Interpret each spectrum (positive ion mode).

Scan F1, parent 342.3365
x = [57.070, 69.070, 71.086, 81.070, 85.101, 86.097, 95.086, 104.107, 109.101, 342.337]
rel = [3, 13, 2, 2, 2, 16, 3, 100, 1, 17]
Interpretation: Level 3: related to the [M+H]+ ion of Palmitoylethanolamide, CCCCCCCCCCCCCCCC(=O)NCCO, with +C3H6 (+42.0470 Da). So [M+H]+ of C21H43NO2. Reads as C3H6 more (longer chain). The link is tentative. Eluted at 6.6 min.
Peak assignments: 57.070: C4H9+; 69.070: C5H9+; 71.086: C5H11+; 81.070: C6H9+; 85.101: C6H13+; 86.097: C5H12N+; 95.086: C7H11+; 104.107: C5H14NO+; 109.101: C8H13+; 342.337: precursor

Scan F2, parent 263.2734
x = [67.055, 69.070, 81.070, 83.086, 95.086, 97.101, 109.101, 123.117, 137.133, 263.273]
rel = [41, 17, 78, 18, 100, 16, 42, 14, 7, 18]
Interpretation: Composition C19H35+; not identified further. (p = 0.99). Eluted at 6.7 min.
Peak assignments: 67.055: C5H7+; 69.070: C5H9+; 81.070: C6H9+; 83.086: C6H11+; 95.086: C7H11+; 97.101: C7H13+; 109.101: C8H13+; 123.117: C9H15+; 137.133: C10H17+; 263.273: precursor

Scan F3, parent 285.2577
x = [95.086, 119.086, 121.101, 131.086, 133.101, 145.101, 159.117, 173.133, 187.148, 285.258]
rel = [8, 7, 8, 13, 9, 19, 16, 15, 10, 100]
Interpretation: Composition C21H33+; not identified further. (p = 1.00). Eluted at 6.6 min.
Peak assignments: 95.086: C7H11+; 119.086: C9H11+; 121.101: C9H13+; 131.086: C10H11+; 133.101: C10H13+; 145.101: C11H13+; 159.117: C12H15+; 173.133: C13H17+; 187.148: C14H19+ (C7H14 lost); 285.258: precursor

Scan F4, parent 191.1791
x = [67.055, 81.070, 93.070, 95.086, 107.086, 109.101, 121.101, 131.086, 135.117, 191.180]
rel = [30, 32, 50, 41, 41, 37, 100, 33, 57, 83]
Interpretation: Composition C14H23+; not identified further. (p = 1.00). Eluted at 6.5 min.
Peak assignments: 67.055: C5H7+; 81.070: C6H9+; 93.070: C7H9+ (C7H14 lost); 95.086: C7H11+ (C7H12 lost); 107.086: C8H11+ (C6H12 lost); 109.101: C8H13+ (C6H10 lost); 121.101: C9H13+ (C5H10 lost); 135.117: C10H15+ (C4H8 lost); 191.180: precursor

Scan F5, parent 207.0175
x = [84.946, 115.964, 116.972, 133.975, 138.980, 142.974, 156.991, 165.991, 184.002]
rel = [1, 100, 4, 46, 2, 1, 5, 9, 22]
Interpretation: Unassigned. Eluted at 6.6 min.

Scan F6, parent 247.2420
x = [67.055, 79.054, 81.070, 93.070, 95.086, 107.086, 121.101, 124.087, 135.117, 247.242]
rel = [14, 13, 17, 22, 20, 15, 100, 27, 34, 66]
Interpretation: Composition C18H31+; not identified further. (p = 1.00). Eluted at 6.5 min.
Peak assignments: 67.055: C5H7+; 79.054: C6H7+; 81.070: C6H9+; 93.070: C7H9+; 95.086: C7H11+; 107.086: C8H11+; 121.101: C9H13+; 135.117: C10H15+; 247.242: precursor

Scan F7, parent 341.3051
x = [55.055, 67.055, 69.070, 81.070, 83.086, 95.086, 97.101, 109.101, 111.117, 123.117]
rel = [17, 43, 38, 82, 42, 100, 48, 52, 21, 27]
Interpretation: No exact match. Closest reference: FA 22:1 ([M+H]+ 339.3258), shifted by +1.9793 (+O -CH2). So [M+H]+ of C21H40O3. The scaffold is a hypothesis. Eluted at 6.7 min.
Peak assignments: 55.055: C4H7+; 67.055: C5H7+; 69.070: C5H9+; 81.070: C6H9+; 83.086: C6H11+; 95.086: C7H11+; 97.101: C7H13+; 109.101: C8H13+; 111.117: C8H15+; 123.117: C9H15+

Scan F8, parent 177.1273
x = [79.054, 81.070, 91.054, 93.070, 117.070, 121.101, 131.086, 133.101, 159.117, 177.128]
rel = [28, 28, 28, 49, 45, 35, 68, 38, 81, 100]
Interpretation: Composition C12H17O+; not identified further. (p = 1.00). Eluted at 6.5 min.
Peak assignments: 79.054: C6H7+ (C6H10O lost); 81.070: C6H9+ (C6H8O lost); 91.054: C7H7+ (C5H10O lost); 93.070: C7H9+ (C5H8O lost); 117.070: C9H9+ (C3H8O lost); 121.101: C9H13+ (C3H4O lost); 131.086: C10H11+ (C2H6O lost); 133.101: C10H13+ (C2H4O lost); 159.117: C12H15+ (H2O lost); 177.128: precursor

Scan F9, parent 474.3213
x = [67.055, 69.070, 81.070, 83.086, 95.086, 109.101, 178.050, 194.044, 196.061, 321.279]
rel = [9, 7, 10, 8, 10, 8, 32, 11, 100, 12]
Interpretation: Best ion formula, uncertain: C28H44NO5+. (p = 0.69). Eluted at 6.6 min.
Peak assignments: 67.055: C5H7+; 69.070: C5H9+; 81.070: C6H9+; 83.086: C6H11+; 95.086: C7H11+; 109.101: C8H13+; 178.050: C9H8NO3+; 194.044: C9H8NO4+; 196.061: C9H10NO4+; 321.279: C21H37O2+

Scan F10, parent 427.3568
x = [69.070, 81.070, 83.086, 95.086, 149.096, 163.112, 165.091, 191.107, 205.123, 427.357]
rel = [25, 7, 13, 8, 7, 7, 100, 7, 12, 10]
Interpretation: Composition C29H47O2+; not identified further. Class: Prenol lipids. (p = 0.99). Eluted at 6.7 min.
Peak assignments: 69.070: C5H9+; 81.070: C6H9+; 83.086: C6H11+; 95.086: C7H11+; 149.096: C10H13O+; 163.112: C11H15O+; 165.091: C10H13O2+; 191.107: C12H15O2+; 205.123: C13H17O2+; 427.357: precursor

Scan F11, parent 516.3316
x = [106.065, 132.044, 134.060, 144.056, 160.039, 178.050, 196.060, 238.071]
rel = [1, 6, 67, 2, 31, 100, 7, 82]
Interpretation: The ion is best explained as C30H46NO6+. Eluted at 6.7 min.
Peak assignments: 132.044: C8H6NO+; 134.060: C8H8NO+; 160.039: C9H6NO2+; 178.050: C9H8NO3+; 196.060: C9H10NO4+; 238.071: C11H12NO5+

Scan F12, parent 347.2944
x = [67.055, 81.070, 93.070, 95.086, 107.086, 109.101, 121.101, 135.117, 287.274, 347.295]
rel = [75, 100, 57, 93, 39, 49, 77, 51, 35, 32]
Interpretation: Composition C23H39O2+; not identified further. (p = 0.99). Eluted at 6.5 min.
Peak assignments: 67.055: C5H7+; 81.070: C6H9+; 93.070: C7H9+; 95.086: C7H11+; 107.086: C8H11+; 109.101: C8H13+; 121.101: C9H13+; 135.117: C10H15+; 287.274: C21H35+ (C2H4O2 lost); 347.295: precursor

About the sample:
Species: Homo sapiens
Mass spectrometer: Q Exactive
Time: 14 days after diet start
Treatment: Rox diet
Clinical group: rheumatoid arthritis
Material: feces
Study: Pilot Data - Human Rheumatoid arthritis
Keywords: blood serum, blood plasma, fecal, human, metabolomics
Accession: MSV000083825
